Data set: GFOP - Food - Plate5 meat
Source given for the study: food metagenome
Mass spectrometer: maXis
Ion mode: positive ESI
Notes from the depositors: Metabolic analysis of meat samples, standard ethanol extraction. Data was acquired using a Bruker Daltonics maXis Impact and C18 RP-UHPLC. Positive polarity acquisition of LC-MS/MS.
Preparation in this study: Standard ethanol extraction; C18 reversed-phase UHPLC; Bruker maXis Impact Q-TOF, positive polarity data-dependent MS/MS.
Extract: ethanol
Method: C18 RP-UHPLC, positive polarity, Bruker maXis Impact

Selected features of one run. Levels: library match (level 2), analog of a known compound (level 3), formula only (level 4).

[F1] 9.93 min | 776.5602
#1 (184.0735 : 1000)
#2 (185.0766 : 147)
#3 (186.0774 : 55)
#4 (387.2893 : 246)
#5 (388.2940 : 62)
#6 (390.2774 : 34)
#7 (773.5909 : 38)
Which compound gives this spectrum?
Composition C45H79NO7P+; not identified further. (p = 1.00).
Peak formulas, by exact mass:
m/z 184.0735 C5H15NO4P+

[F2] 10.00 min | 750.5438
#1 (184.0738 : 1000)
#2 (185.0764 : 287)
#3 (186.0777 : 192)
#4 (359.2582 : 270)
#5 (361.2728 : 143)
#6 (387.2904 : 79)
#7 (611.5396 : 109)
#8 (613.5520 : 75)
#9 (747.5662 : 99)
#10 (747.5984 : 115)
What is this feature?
Composition C43H77NO7P+; not identified further. Class: Glycerophospholipids. (p = 1.00).
Peak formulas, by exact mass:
m/z 184.0738 C5H15NO4P+
m/z 359.2582 C23H35O3+
m/z 387.2904 C25H39O3+

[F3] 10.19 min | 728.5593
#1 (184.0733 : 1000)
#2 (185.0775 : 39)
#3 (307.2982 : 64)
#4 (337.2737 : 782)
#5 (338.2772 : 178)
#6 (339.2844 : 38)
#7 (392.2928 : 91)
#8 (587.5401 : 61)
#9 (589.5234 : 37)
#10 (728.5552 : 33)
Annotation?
Composition C41H79NO7P+; not identified further. Class: Glycerophospholipids. (p = 1.00).
Peak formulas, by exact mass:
m/z 184.0733 C5H15NO4P+
m/z 337.2737 C21H37O3+
m/z 392.2928 C20H43NO4P+
m/z 587.5401 C39H71O3+
m/z 728.5552 C41H79NO7P+ precursor

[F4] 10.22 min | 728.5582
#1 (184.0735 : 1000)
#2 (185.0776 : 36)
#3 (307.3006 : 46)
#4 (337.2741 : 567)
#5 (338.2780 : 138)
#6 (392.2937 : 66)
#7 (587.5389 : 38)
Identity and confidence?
Composition C41H79NO7P+; not identified further. (p = 1.00).
Peak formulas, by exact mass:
m/z 184.0735 C5H15NO4P+
m/z 307.3006 C21H39O+
m/z 337.2741 C21H37O3+
m/z 392.2937 C20H43NO4P+

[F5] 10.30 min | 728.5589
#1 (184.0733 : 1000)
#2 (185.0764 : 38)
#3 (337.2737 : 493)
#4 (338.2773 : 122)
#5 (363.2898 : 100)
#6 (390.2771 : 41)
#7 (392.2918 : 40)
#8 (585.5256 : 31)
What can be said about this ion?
Composition C41H79NO7P+; not identified further. (p = 1.00).
Peak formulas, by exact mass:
m/z 184.0733 C5H15NO4P+
m/z 363.2898 C23H39O3+
m/z 390.2771 C20H41NO4P+

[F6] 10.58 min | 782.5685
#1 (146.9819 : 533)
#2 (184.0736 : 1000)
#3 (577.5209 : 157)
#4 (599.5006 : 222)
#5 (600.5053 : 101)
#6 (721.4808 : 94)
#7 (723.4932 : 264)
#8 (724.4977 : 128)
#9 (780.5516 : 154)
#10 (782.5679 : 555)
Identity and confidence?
Composition C42H82NNaO8P+; not identified further. Class: Glycerophospholipids. (p = 1.00).
Peak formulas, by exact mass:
m/z 146.9819 C2H5NaO4P+
m/z 782.5679 C42H82NNaO8P+ precursor

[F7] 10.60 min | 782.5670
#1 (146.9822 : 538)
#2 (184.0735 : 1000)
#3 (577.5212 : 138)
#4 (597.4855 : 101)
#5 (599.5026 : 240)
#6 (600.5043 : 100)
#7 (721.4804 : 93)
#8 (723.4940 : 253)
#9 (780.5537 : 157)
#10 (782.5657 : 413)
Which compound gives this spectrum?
Composition C42H82NNaO8P+; not identified further. (p = 0.97).
Peak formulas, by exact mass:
m/z 146.9822 C2H5NaO4P+
m/z 577.5212 C37H69O4+
m/z 599.5026 C37H68NaO4+
m/z 723.4940 C39H73NaO8P+ (C3H9N lost)
m/z 782.5657 C42H82NNaO8P+ precursor

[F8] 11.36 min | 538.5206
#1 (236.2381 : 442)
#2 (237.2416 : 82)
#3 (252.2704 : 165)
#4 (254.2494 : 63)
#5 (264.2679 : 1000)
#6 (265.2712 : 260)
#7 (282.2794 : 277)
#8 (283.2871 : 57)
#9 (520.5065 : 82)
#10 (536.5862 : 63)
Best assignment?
Level 3: Cer 34:1;O2 | C34H67NO3 | [M+H]+.
Peak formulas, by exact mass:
m/z 236.2381 C16H30N+
m/z 252.2704 C17H34N+
m/z 254.2494 C16H32NO+
m/z 282.2794 C18H36NO+

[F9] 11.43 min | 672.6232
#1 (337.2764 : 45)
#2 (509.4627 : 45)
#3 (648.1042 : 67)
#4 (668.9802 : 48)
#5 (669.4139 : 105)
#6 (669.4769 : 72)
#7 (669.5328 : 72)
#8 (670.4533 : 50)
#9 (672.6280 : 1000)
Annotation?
No annotation.

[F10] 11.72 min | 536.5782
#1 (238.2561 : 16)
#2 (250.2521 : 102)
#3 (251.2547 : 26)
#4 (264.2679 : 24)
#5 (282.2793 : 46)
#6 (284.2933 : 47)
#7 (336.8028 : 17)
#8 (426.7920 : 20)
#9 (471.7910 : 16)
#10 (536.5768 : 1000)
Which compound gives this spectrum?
Not annotated.

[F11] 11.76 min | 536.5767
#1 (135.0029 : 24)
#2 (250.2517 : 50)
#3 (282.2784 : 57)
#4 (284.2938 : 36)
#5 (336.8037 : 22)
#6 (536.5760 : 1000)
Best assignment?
No confident match or formula.

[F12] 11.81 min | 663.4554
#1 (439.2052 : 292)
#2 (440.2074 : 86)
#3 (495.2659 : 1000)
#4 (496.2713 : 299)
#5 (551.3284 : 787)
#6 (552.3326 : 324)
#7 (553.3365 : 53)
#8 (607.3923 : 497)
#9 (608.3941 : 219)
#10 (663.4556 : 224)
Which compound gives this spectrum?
Tris(2,4-di-tert-butylphenyl)phosphate, C42H63O4P, [M+H]+, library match (level 2). SMILES CC(C)(C)c1ccc(OP(=O)(Oc2ccc(C(C)(C)C)cc2C(C)(C)C)Oc2ccc(C(C)(C)C)cc2C(C)(C)C)c(C(C)(C)C)c1.
Peak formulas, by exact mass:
m/z 439.2052 C26H32O4P+
m/z 495.2659 C30H40O4P+
m/z 551.3284 C34H48O4P+
m/z 607.3923 C38H56O4P+ (C4H8 lost)
m/z 663.4556 C42H64O4P+ precursor

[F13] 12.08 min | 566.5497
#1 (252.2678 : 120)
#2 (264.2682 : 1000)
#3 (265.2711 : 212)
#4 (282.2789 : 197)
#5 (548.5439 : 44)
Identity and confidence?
ceramide; Cer 18:1;O2/18:0; C36H71NO3; [M+H]+.
Peak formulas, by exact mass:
m/z 548.5439 C36H70NO2+ (H2O lost)

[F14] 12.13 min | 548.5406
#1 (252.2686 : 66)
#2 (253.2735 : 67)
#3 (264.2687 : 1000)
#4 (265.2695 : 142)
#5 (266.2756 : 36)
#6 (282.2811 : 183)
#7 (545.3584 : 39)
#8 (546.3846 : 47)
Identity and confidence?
Lipid: Cer 18:1;O2/18:0 (C36H71NO3, [M+H-H2O]+).
Peak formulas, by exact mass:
m/z 252.2686 C17H34N+
m/z 264.2687 C18H34N+
m/z 282.2811 C18H36NO+
